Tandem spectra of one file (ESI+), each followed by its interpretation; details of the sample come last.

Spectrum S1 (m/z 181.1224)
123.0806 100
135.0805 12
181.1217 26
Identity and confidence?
Ion formula C11H17O2+; adduct and structure open. Confidence 1.00. Eluted at 0.6 min.

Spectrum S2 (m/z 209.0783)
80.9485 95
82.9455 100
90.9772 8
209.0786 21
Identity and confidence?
Not annotated. Eluted at 0.7 min.

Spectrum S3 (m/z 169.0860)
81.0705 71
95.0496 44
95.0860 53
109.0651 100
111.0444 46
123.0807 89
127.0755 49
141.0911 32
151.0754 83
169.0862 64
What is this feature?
Ion formula C9H13O3+; adduct and structure open. Confidence 1.00. Eluted at 0.8 min.
Annotated peaks: m/z 81.0705 C6H9+; m/z 95.0496 C6H7O+; m/z 95.0860 C7H11+; m/z 109.0651 C7H9O+; m/z 111.0444 C6H7O2+; m/z 127.0755 C7H11O2+; m/z 141.0911 C8H13O2+; m/z 151.0754 C9H11O2+; m/z 169.0862 C9H13O3+ (precursor)

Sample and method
Organism listed for the study: Lingulodinium
Instrument: Q Exactive
Study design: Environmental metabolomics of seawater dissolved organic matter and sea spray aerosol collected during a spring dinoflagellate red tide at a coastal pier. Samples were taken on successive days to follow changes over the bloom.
This injection: material: sea spray aerosol (PPL extracted); method: positive mode; setting: coastal pier, red tide bloom
Dataset: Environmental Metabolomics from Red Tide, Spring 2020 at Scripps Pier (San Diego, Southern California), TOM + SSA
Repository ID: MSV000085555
